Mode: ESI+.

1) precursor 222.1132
58.0654/100 <C3H8N+>
113.1276/22
119.0498/68 <C8H7O+>
121.0694/24
163.0395/98 <C9H7O3+>
175.9334/23
178.1233/35 <C11H16NO+>
202.9246/23
222.1136/65 <C12H16NO3+ (precursor)>
Annotation?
The ion is C12H16NO3+. Observed at 4.0 min. Energy setting: 30.

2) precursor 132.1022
42.0339/3
56.0515/2
86.0967/100 <C5H12N+>
87.0999/5
88.0047/13
89.0021/5
100.0142/3
111.0204/4
132.1032/4 <C6H14NO2+ (precursor)>
Best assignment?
Likely formula C6H13NO2 ([M+H]+, ion C6H14NO2+). Observed at 4.0 min. Energy setting: 30.
Chance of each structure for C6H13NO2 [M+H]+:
  Leucine, CC(C)CC(N)C(=O)O (13%)
  Isoleucine, CCC(C)C(N)C(=O)O (6%)
  Norleucine, CCCCC(N)C(=O)O (4%)
  other (77%)

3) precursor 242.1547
91.0545/100 <C7H7+>
92.0578/8
181.1021/10 <C14H13+>
214.0146/7
242.1551/19 <C16H20NO+ (precursor)>
Best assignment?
The ion is C16H20NO+. Observed at 4.1 min. Energy setting: 30.

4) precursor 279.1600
57.0703/9 <C4H9+>
58.0653/3
67.0545/7 <C5H7+>
81.0701/8 <C6H9+>
95.0860/9 <C7H11+>
109.1017/5 <C8H13+>
123.1171/4 <C9H15+>
149.0238/100 <C8H5O3+>
150.0281/5
219.0593/5
Identity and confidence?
C16H22O4, [M+H]+: Dibutyl phthalate or an isomer (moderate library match). CCCCOC(=O)c1ccccc1C(=O)OCCCC Alternative with the same formula: Diisobutyl phthalate (CC(C)COC(=O)c1ccccc1C(=O)OCC(C)C). Observed at 4.0 min. Energy setting: 30.

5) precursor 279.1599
57.0702/7 <C4H9+>
67.0547/6 <C5H7+>
81.0697/9 <C6H9+>
95.0858/7 <C7H11+>
109.1015/3 <C8H13+>
123.1172/7 <C9H15+>
149.0238/100 <C8H5O3+>
150.0273/7
202.1081/3
219.0583/9
Which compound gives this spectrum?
Tentative: Dibutyl phthalate (C16H22O4, [M+H]+), CCCCOC(=O)c1ccccc1C(=O)OCCCC, or a close isomer. Ambiguous: Diisobutyl phthalate (CC(C)COC(=O)c1ccccc1C(=O)OCC(C)C) fits too. Observed at 4.0 min. Energy setting: 30.

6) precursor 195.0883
45.0337/9 <C2H5O+>
58.0654/24 <C3H8N+>
67.0295/11 <C3H3N2+>
89.0600/7
92.9668/6
126.9728/6
131.9518/5
135.0446/56
136.0483/10
153.0776/100 <C6H9N4O+>
Annotation?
The ion is C8H11N4O2+. Observed at 4.0 min. Energy setting: 30.

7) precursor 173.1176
59.0493/8 <C3H7O+>
67.0545/62 <C5H7+>
83.0858/8 <C6H11+>
109.1016/100 <C8H13+>
110.1047/16
131.9300/11
137.0968/6 <C9H13O+>
149.9409/9
155.1074/13 <C9H15O2+>
173.1178/14 <C9H17O3+ (precursor)>
What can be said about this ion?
Likely formula C9H16O3 ([M+H]+, ion C9H17O3+). Observed at 4.1 min. Energy setting: 30.
Chance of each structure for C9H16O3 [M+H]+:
  FA 9:1+1O, O=CCCCCCCCC(=O)O (14%)
  other (86%)

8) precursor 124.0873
42.0340/50 <C2H4N+>
46.9738/2
81.0701/2
81.9681/2
82.0139/2
83.0607/3 <C4H7N2+>
96.0443/2
100.0245/3
118.0350/2
124.0873/100 <C6H10N3+ (precursor)>
What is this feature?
Likely formula C6H9N3 ([M+H]+, ion C6H10N3+). Observed at 4.0 min. Energy setting: 30.
Chance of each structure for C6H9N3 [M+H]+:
  2,4,6-trimethyl-1,3,5-triazine, Cc1nc(C)nc(C)n1 (43%)
  3,3'-Iminobispropanenitrile, N#CCCNCCC#N (10%)
  2,5-dimethylpyrimidin-4-amine, Cc1ncc(C)c(N)n1 (3%)
  other (44%)

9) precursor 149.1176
42.0340/10
45.0337/43 <C2H5O+>
59.0493/100 <C3H7O+>
73.0650/68 <C4H9O+>
103.0757/24 <C5H11O2+>
121.0290/36
121.0399/6
126.0555/5
126.9723/14
144.9828/11
Which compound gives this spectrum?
Likely formula C7H16O3 ([M+H]+, ion C7H17O3+). Class: Organooxygen compounds. Observed at 4.0 min. Energy setting: 30.
Chance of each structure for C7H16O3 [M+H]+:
  1-ethoxy-2-(2-methoxyethoxy)ethane, CCOCCOCCOC (46%)
  other (54%)

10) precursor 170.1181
46.0654/100 <C2H8N+>
55.0543/43 <C4H7+>
72.0447/71 <C3H6NO+>
83.0859/82 <C6H11+>
89.0712/57
97.1015/53 <C7H13+>
107.0854/50 <C8H11+>
114.9720/70
125.0967/43 <C8H13O+>
128.9510/48
What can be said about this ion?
The ion is C9H16NO2+. Observed at 3.9 min. Energy setting: 30.

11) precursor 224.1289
58.0653/29 <C3H8N+>
60.0810/14 <C3H10N+>
79.0545/13 <C6H7+>
93.0702/44 <C7H9+>
121.0652/41 <C8H9O+>
155.9753/18
165.0552/93 <C9H9O3+>
177.9571/18
200.9731/14
224.1290/100 <C12H18NO3+ (precursor)>
Best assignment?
The ion is C12H18NO3+. Observed at 4.0 min. Energy setting: 30.

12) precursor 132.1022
86.0967/100 <C5H12N+>
88.0046/11
89.0021/3
97.0097/4
98.0070/2
111.0208/4
115.8876/3
132.1019/5 <C6H14NO2+ (precursor)>
Which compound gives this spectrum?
Likely formula C6H13NO2 ([M+H]+, ion C6H14NO2+). Observed at 4.1 min. Energy setting: 30.
Chance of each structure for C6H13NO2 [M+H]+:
  Leucine, CC(C)CC(N)C(=O)O (13%)
  Isoleucine, CCC(C)C(N)C(=O)O (6%)
  Norleucine, CCCCC(N)C(=O)O (4%)
  other (77%)

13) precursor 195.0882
45.0338/11 <C2H5O+>
58.0654/25 <C3H8N+>
67.0603/6
89.0600/13
126.9723/8
135.0444/97
136.0479/10
149.9625/9
153.0776/100 <C6H9N4O+>
182.0493/6
Which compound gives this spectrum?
The ion is C8H11N4O2+. Observed at 3.9 min. Energy setting: 30.

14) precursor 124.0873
42.0340/48 <C2H4N+>
83.0607/4 <C4H7N2+>
100.0241/4
124.0873/100 <C6H10N3+ (precursor)>
Best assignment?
Likely formula C6H9N3 ([M+H]+, ion C6H10N3+). Observed at 3.9 min. Energy setting: 30.
Chance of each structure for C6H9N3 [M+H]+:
  2,4,6-trimethyl-1,3,5-triazine, Cc1nc(C)nc(C)n1 (43%)
  3,3'-Iminobispropanenitrile, N#CCCNCCC#N (10%)
  2,5-dimethylpyrimidin-4-amine, Cc1ncc(C)c(N)n1 (3%)
  other (44%)

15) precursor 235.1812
86.0967/100 <C5H12N+>
87.1003/4
235.1819/8 <C14H23N2O+ (precursor)>
Identity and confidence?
Likely formula C14H22N2O ([M+H]+, ion C14H23N2O+). Observed at 4.0 min. Energy setting: 30.

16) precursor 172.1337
59.0494/9 <C3H7O+>
67.0545/67 <C5H7+>
68.0580/5
83.0858/7 <C6H11+>
95.0858/6 <C7H11+>
109.1015/100 <C8H13+>
110.1048/16
119.0858/6 <C9H11+>
137.0968/5 <C9H13O+>
155.1071/15 <C9H15O2+>
What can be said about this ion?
Likely formula C9H14O2 ([M+NH4]+, ion C9H18NO2+). Observed at 4.1 min. Energy setting: 30.

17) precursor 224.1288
58.0653/27 <C3H8N+>
60.0810/18 <C3H10N+>
79.0544/15 <C6H7+>
93.0702/42 <C7H9+>
121.0651/42 <C8H9O+>
155.9753/22
165.0551/86 <C9H9O3+>
177.9570/19
200.9731/18
224.1289/100 <C12H18NO3+ (precursor)>
Best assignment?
The ion is C12H18NO3+. Observed at 4.1 min. Energy setting: 30.

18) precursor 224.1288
58.0653/29 <C3H8N+>
60.0811/14 <C3H10N+>
79.0544/17 <C6H7+>
93.0701/48 <C7H9+>
121.0652/39 <C8H9O+>
155.9756/26
165.0551/100 <C9H9O3+>
177.9571/12
200.9731/11
224.1289/99 <C12H18NO3+ (precursor)>
What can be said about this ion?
The ion is C12H18NO3+. Observed at 3.9 min. Energy setting: 30.

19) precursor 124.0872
42.0340/38 <C2H4N+>
59.0493/2
81.0702/1
83.0606/3 <C4H7N2+>
96.0445/2
100.0248/2
118.0352/1
124.0872/100 <C6H10N3+ (precursor)>
What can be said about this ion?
Likely formula C6H9N3 ([M+H]+, ion C6H10N3+). Observed at 4.1 min. Energy setting: 30.
Chance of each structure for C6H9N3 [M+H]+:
  2,4,6-trimethyl-1,3,5-triazine, Cc1nc(C)nc(C)n1 (43%)
  3,3'-Iminobispropanenitrile, N#CCCNCCC#N (10%)
  2,5-dimethylpyrimidin-4-amine, Cc1ncc(C)c(N)n1 (3%)
  other (44%)

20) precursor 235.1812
64.0184/2
86.0966/100 <C5H12N+>
87.1002/5
235.1809/7 <C14H23N2O+ (precursor)>
Best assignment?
Likely formula C14H22N2O ([M+H]+, ion C14H23N2O+). Observed at 4.1 min. Energy setting: 30.

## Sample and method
Organism or sample type: Chryseobacterium timonianum
Acquired on: Thermo Orbitrap Exploris 120
Study design: Psychrophilic and thermophilic bacterial isolates from raw cow milk were re-inoculated into sterilized milk to profile their metabolites. The study asks how the two groups differ in metabolic signatures relevant to milk spoilage and safety. Each isolate has one run per ion mode.
Strain: isolate C5
Material: sterilized milk culture
Group: psychrophile
Method: positive ion mode
Treatment: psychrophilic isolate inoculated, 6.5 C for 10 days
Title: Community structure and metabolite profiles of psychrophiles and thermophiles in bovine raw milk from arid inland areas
